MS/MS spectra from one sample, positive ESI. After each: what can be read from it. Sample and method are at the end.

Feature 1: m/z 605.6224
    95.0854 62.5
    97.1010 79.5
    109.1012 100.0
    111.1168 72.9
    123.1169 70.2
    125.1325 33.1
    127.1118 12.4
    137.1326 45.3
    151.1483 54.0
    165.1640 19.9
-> Likely formula C41H80O2 ([M+H]+, ion C41H81O2+). Confidence 0.77. Retention time: 3680 s.
Assigned peaks: 165.1640 = C12H21+; 151.1483 = C11H19+; 137.1326 = C10H17+; 127.1118 = C8H15O+; 125.1325 = C9H17+; 123.1169 = C9H15+; 111.1168 = C8H15+; 109.1012 = C8H13+; 97.1010 = C7H13+; 95.0854 = C7H11+

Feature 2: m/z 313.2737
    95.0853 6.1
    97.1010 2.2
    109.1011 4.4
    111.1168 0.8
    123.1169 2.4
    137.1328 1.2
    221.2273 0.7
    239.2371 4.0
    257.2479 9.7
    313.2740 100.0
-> Composition C19H37O3+; not identified further. Class: Glycerolipids. Confidence 1.00. Retention time: 3714 s.
Assigned peaks: 313.2740 = C19H37O3+ (precursor); 257.2479 = C16H33O2+; 239.2371 = C16H31O+; 221.2273 = C16H29+; 137.1328 = C10H17+; 123.1169 = C9H15+; 111.1168 = C8H15+; 109.1011 = C8H13+; 97.1010 = C7H13+; 95.0853 = C7H11+

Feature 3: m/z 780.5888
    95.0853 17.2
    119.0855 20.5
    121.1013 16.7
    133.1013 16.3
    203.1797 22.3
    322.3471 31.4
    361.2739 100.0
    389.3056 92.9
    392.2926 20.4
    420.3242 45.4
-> Composition C45H83NO7P+; not identified further. Class: Glycerophospholipids. Confidence 1.00. Retention time: 3716 s.
Assigned peaks: 392.2926 = C20H43NO4P+; 389.3056 = C25H41O3+; 361.2739 = C23H37O3+; 322.3471 = C22H44N+; 203.1797 = C15H23+; 133.1013 = C10H13+; 121.1013 = C9H13+; 119.0855 = C9H11+; 95.0853 = C7H11+

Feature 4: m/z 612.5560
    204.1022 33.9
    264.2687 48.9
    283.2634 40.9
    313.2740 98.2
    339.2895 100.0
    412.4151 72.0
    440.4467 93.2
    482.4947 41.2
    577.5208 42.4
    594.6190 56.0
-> Composition C37H74NO5+; not identified further. Class: Glycerolipids. Confidence 1.00. Retention time: 3721 s.
Assigned peaks: 577.5208 = C37H69O4+; 482.4947 = C31H64NO2+; 440.4467 = C28H58NO2+; 412.4151 = C26H54NO2+; 339.2895 = C21H39O3+; 313.2740 = C19H37O3+; 283.2634 = C18H35O2+; 264.2687 = C18H34N+

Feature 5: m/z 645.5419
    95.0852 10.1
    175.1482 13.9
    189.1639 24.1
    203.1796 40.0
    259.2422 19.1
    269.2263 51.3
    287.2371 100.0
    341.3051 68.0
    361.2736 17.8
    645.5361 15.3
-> Likely formula C41H72O5 ([M+H]+, ion C41H73O5+). Class: Glycerolipids. Confidence 1.00. Retention time: 3748 s.
Assigned peaks: 361.2736 = C23H37O3+; 341.3051 = C21H41O3+; 287.2371 = C20H31O+; 269.2263 = C20H29+; 259.2422 = C19H31+; 203.1796 = C15H23+; 189.1639 = C14H21+; 175.1482 = C13H19+; 95.0852 = C7H11+

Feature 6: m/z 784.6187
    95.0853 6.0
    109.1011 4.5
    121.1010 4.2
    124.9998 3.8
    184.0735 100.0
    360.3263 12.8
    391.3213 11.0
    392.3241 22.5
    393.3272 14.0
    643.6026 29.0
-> Composition C45H87NO7P+; not identified further. Class: Glycerophospholipids. Confidence 0.99. Retention time: 3778 s.
Assigned peaks: 643.6026 = C43H79O3+; 391.3213 = C25H43O3+; 360.3263 = C24H42NO+; 184.0735 = C5H15NO4P+; 121.1010 = C9H13+; 109.1011 = C8H13+; 95.0853 = C7H11+

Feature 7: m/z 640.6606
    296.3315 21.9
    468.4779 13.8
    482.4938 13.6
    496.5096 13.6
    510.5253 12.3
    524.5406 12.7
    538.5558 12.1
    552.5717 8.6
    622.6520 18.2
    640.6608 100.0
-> Level 4: C41H85NO3 | [M+H]+. Retention time: 3794 s.
Assigned peaks: 640.6608 = C41H86NO3+ (precursor); 622.6520 = C41H84NO2+; 552.5717 = C36H74NO2+; 538.5558 = C35H72NO2+; 524.5406 = C34H70NO2+; 510.5253 = C33H68NO2+; 496.5096 = C32H66NO2+; 482.4938 = C31H64NO2+; 468.4779 = C30H62NO2+; 296.3315 = C20H42N+

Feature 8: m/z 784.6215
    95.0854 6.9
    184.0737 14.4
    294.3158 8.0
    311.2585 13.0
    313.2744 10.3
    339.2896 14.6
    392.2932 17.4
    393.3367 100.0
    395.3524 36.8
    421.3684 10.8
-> Composition C45H87NO7P+; not identified further. Class: Glycerophospholipids. Confidence 1.00. Retention time: 3838 s.
Assigned peaks: 421.3684 = C27H49O3+; 395.3524 = C25H47O3+; 393.3367 = C25H45O3+; 339.2896 = C21H39O3+; 313.2744 = C19H37O3+; 311.2585 = C19H35O3+; 294.3158 = C20H40N+; 184.0737 = C5H15NO4P+; 95.0854 = C7H11+

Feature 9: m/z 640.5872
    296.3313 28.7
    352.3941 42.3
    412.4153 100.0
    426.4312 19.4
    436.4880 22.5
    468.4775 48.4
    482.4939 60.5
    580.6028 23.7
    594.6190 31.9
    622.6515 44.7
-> Composition C39H78NO5+; not identified further. Class: Glycerolipids. Confidence 0.99. Retention time: 3859 s.
Assigned peaks: 482.4939 = C31H64NO2+; 468.4775 = C30H62NO2+; 436.4880 = C30H62N+; 426.4312 = C27H56NO2+; 412.4153 = C26H54NO2+; 352.3941 = C24H50N+; 296.3313 = C20H42N+

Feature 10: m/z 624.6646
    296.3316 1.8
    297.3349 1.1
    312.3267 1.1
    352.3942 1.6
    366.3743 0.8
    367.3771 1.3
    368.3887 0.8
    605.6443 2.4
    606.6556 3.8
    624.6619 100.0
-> Likely formula C41H85NO2 ([M+H]+, ion C41H86NO2+). Confidence 0.72. Retention time: 3866 s.
Assigned peaks: 624.6619 = C41H86NO2+ (precursor); 606.6556 = C41H84NO+; 368.3887 = C24H50NO+; 352.3942 = C24H50N+; 312.3267 = C20H42NO+; 296.3316 = C20H42N+

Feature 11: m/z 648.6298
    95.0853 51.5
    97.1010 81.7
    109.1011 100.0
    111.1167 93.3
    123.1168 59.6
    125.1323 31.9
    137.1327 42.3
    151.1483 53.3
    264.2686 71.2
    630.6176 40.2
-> Level 3: Cer 18:1;O2/24:1 | C42H81NO3 | [M+H]+. Double-bond positions are not determined. Retention time: 3871 s.
Assigned peaks: 630.6176 = C42H80NO2+; 264.2686 = C18H34N+; 151.1483 = C11H19+; 137.1327 = C10H17+; 125.1323 = C9H17+; 123.1168 = C9H15+; 111.1167 = C8H15+; 109.1011 = C8H13+; 97.1010 = C7H13+; 95.0853 = C7H11+

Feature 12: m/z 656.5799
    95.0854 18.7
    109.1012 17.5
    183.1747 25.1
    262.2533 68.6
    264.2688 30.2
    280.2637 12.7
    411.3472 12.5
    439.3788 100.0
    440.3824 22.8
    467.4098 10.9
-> Composition C39H78NO6+; not identified further. Class: Glycerolipids. Confidence 1.00. Retention time: 3906 s.
Assigned peaks: 467.4098 = C29H55O4+; 439.3788 = C27H51O4+; 411.3472 = C25H47O4+; 280.2637 = C18H34NO+; 264.2688 = C18H34N+; 262.2533 = C18H32N+; 183.1747 = C12H23O+; 109.1012 = C8H13+; 95.0854 = C7H11+

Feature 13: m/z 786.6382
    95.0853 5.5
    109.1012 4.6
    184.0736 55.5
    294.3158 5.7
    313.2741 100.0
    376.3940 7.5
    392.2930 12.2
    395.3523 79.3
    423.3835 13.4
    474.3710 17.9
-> Composition C45H89NO7P+; not identified further. Class: Glycerophospholipids. Confidence 1.00. Retention time: 3921 s.
Assigned peaks: 474.3710 = C26H53NO4P+; 423.3835 = C27H51O3+; 395.3523 = C25H47O3+; 392.2930 = C20H43NO4P+; 376.3940 = C26H50N+; 313.2741 = C19H37O3+; 294.3158 = C20H40N+; 184.0736 = C5H15NO4P+; 109.1012 = C8H13+; 95.0853 = C7H11+

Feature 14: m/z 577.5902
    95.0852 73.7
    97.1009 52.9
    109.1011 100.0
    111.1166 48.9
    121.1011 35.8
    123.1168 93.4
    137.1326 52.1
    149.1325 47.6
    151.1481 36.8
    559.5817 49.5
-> Likely formula C39H76O2 ([M+H]+, ion C39H77O2+). Confidence 0.80. Retention time: 3930 s.
Assigned peaks: 559.5817 = C39H75O+; 151.1481 = C11H19+; 149.1325 = C11H17+; 137.1326 = C10H17+; 123.1168 = C9H15+; 121.1011 = C9H13+; 111.1166 = C8H15+; 109.1011 = C8H13+; 97.1009 = C7H13+; 95.0852 = C7H11+

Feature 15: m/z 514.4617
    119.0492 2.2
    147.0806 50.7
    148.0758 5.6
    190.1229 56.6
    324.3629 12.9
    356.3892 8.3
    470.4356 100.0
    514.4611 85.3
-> Best ion formula, uncertain: C34H60NO2+. Confidence 0.58. Retention time: 3938 s.
Assigned peaks: 514.4611 = C34H60NO2+ (precursor); 470.4356 = C32H56NO+; 356.3892 = C23H50NO+; 324.3629 = C22H46N+; 190.1229 = C12H16NO+; 148.0758 = C9H10NO+; 147.0806 = C10H11O+

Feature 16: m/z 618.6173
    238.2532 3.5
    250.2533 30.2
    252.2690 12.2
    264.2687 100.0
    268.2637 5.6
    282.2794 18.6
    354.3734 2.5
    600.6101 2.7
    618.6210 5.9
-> Fragments are those of a ceramide. Mass fits Cer 41:1;O2, C41H81NO3, as [M+H-H2O]+. Retention time: 3942 s.
Assigned peaks: 618.6210 = C41H80NO2+ (precursor); 282.2794 = C18H36NO+; 268.2637 = C17H34NO+; 264.2687 = C18H34N+; 252.2690 = C17H34N+; 250.2533 = C17H32N+

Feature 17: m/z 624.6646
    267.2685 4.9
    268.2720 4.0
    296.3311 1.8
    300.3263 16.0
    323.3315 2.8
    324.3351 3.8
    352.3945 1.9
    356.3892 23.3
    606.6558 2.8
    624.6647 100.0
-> Formula C41H85NO2 ([M+H]+), rings plus double bonds: 0. No structure assigned. Retention time: 4008 s.
Assigned peaks: 624.6647 = C41H86NO2+ (precursor); 606.6558 = C41H84NO+; 356.3892 = C23H50NO+; 352.3945 = C24H50N+; 323.3315 = C22H43O+; 300.3263 = C19H42NO+; 296.3311 = C20H42N+; 267.2685 = C18H35O+

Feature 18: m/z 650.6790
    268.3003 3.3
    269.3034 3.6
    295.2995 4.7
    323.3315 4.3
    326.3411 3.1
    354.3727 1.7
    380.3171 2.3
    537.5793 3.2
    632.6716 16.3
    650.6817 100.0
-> Formula C43H87NO2 ([M+H]+), rings plus double bonds: 1. No structure assigned. Retention time: 4135 s.
Assigned peaks: 650.6817 = C43H88NO2+ (precursor); 632.6716 = C43H86NO+; 354.3727 = C23H48NO+; 326.3411 = C21H44NO+; 323.3315 = C22H43O+; 295.2995 = C20H39O+; 268.3003 = C18H38N+

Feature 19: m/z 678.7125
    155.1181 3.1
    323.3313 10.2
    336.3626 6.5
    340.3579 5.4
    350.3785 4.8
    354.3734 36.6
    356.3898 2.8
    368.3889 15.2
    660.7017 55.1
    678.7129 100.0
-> Composition C45H92NO2+; not identified further. Confidence 0.94. Retention time: 4190 s.
Assigned peaks: 678.7129 = C45H92NO2+ (precursor); 660.7017 = C45H90NO+; 368.3889 = C24H50NO+; 356.3898 = C23H50NO+; 354.3734 = C23H48NO+; 350.3785 = C24H48N+; 340.3579 = C22H46NO+; 336.3626 = C23H46N+; 323.3313 = C22H43O+

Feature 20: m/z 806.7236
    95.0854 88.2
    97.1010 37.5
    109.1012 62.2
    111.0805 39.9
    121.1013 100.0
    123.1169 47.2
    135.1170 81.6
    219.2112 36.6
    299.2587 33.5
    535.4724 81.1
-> triacylglycerol; TG 47:2; C50H92O6; [M+NH4]+. Only the total of carbons and double bonds is known. Retention time: 4215 s.
Assigned peaks: 535.4724 = C34H63O4+; 299.2587 = C18H35O3+; 219.2112 = C16H27+; 135.1170 = C10H15+; 123.1169 = C9H15+; 121.1013 = C9H13+; 111.0805 = C7H11O+; 109.1012 = C8H13+; 97.1010 = C7H13+; 95.0854 = C7H11+

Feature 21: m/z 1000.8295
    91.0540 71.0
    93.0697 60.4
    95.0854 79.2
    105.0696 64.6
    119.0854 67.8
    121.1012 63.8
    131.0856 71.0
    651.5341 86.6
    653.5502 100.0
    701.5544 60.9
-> Lipid: TG 62:10 (C65H106O6, [M+NH4]+). Only the total of carbons and double bonds is known. Retention time: 4263 s.
Assigned peaks: 653.5502 = C43H73O4+; 651.5341 = C43H71O4+; 131.0856 = C10H11+; 121.1012 = C9H13+; 119.0854 = C9H11+; 105.0696 = C8H9+; 95.0854 = C7H11+; 93.0697 = C7H9+; 91.0540 = C7H7+

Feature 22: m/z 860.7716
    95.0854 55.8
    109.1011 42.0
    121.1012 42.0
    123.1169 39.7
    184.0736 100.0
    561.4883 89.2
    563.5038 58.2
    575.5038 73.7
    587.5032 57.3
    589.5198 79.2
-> Level 3: TG 51:3 | C54H98O6 | [M+NH4]+. Retention time: 4274 s.
Assigned peaks: 589.5198 = C38H69O4+; 587.5032 = C38H67O4+; 575.5038 = C37H67O4+; 563.5038 = C36H67O4+; 561.4883 = C36H65O4+; 123.1169 = C9H15+; 121.1012 = C9H13+; 109.1011 = C8H13+; 95.0854 = C7H11+

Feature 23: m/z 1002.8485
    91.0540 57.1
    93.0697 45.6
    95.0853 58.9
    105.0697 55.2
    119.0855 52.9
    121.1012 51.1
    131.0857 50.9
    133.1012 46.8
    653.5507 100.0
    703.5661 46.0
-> Lipid: TG 62:9 (C65H108O6, [M+NH4]+). Only the total of carbons and double bonds is known. Retention time: 4299 s.
Assigned peaks: 703.5661 = C47H75O4+; 653.5507 = C43H73O4+; 133.1012 = C10H13+; 131.0857 = C10H11+; 121.1012 = C9H13+; 119.0855 = C9H11+; 105.0697 = C8H9+; 95.0853 = C7H11+; 93.0697 = C7H9+; 91.0540 = C7H7+

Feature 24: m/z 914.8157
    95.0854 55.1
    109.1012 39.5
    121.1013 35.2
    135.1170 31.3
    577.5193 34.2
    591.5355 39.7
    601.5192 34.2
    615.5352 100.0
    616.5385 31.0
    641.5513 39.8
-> Lipid: TG 55:4 (C58H104O6, [M+NH4]+). Retention time: 4317 s.
Assigned peaks: 641.5513 = C42H73O4+; 615.5352 = C40H71O4+; 601.5192 = C39H69O4+; 591.5355 = C38H71O4+; 577.5193 = C37H69O4+; 135.1170 = C10H15+; 121.1013 = C9H13+; 109.1012 = C8H13+; 95.0854 = C7H11+

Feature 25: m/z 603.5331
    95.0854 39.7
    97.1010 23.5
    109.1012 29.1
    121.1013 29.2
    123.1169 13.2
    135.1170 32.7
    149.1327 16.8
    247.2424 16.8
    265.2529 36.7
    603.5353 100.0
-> Composition C39H71O4+; not identified further. Class: Glycerolipids. Confidence 1.00. Retention time: 4327 s.
Assigned peaks: 603.5353 = C39H71O4+ (precursor); 265.2529 = C18H33O+; 247.2424 = C18H31+; 149.1327 = C11H17+; 135.1170 = C10H15+; 123.1169 = C9H15+; 121.1013 = C9H13+; 109.1012 = C8H13+; 97.1010 = C7H13+; 95.0854 = C7H11+

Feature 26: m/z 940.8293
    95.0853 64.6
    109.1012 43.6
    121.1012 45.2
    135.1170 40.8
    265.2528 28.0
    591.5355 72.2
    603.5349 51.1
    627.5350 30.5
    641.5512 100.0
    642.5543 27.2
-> Lipid: TG 57:5 (C60H106O6, [M+NH4]+). Retention time: 4328 s.
Assigned peaks: 641.5512 = C42H73O4+; 627.5350 = C41H71O4+; 603.5349 = C39H71O4+; 591.5355 = C38H71O4+; 265.2528 = C18H33O+; 135.1170 = C10H15+; 121.1012 = C9H13+; 109.1012 = C8H13+; 95.0853 = C7H11+

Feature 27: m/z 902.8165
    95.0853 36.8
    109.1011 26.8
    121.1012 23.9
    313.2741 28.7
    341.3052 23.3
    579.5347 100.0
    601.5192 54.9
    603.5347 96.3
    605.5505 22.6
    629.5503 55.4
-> Level 3: TG 54:3 | C57H104O6 | [M+NH4]+. Only the total of carbons and double bonds is known. Retention time: 4349 s.
Assigned peaks: 629.5503 = C41H73O4+; 605.5505 = C39H73O4+; 603.5347 = C39H71O4+; 601.5192 = C39H69O4+; 579.5347 = C37H71O4+; 341.3052 = C21H41O3+; 313.2741 = C19H37O3+; 121.1012 = C9H13+; 109.1011 = C8H13+; 95.0853 = C7H11+

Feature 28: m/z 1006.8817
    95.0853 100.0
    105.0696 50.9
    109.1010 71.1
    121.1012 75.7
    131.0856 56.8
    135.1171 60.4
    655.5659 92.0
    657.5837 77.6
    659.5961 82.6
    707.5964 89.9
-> Composition C65H116NO6+; not identified further. Class: Glycerolipids. Confidence 0.99. Retention time: 4361 s.
Assigned peaks: 707.5964 = C47H79O4+; 659.5961 = C43H79O4+; 657.5837 = C43H77O4+; 655.5659 = C43H75O4+; 135.1171 = C10H15+; 131.0856 = C10H11+; 121.1012 = C9H13+; 109.1010 = C8H13+; 105.0696 = C8H9+; 95.0853 = C7H11+

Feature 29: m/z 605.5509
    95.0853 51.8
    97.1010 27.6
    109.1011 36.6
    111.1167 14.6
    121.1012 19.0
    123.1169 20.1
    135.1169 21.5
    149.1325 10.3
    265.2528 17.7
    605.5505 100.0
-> Composition C39H73O4+; not identified further. Class: Glycerolipids. Confidence 1.00. Retention time: 4367 s.
Assigned peaks: 605.5505 = C39H73O4+ (precursor); 265.2528 = C18H33O+; 149.1325 = C11H17+; 135.1169 = C10H15+; 123.1169 = C9H15+; 121.1012 = C9H13+; 111.1167 = C8H15+; 109.1011 = C8H13+; 97.1010 = C7H13+; 95.0853 = C7H11+

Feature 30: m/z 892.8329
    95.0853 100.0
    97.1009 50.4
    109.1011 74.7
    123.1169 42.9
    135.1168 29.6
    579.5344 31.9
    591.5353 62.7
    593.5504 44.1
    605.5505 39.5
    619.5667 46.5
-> triacylglycerol; TG 53:1; C56H106O6; [M+NH4]+. Retention time: 4385 s.
Assigned peaks: 619.5667 = C40H75O4+; 605.5505 = C39H73O4+; 593.5504 = C38H73O4+; 591.5353 = C38H71O4+; 579.5344 = C37H71O4+; 135.1168 = C10H15+; 123.1169 = C9H15+; 109.1011 = C8H13+; 97.1009 = C7H13+; 95.0853 = C7H11+

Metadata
Organism: Homo sapiens
Acquired on: LTQ Orbitrap Velos
Preparation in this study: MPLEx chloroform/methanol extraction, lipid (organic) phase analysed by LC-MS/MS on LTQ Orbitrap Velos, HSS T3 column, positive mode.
Run details: material: primary human microvascular endothelial cells; extract: MPLEx chloroform phase (lipids); treatment: icMERS-CoV infection; time: 36 h; method: lipidomics, positive mode, HSS T3 column, LTQ Orbitrap Velos
Data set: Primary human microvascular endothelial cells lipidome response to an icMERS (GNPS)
Keywords: omics, lipidomics, MERS-CoV
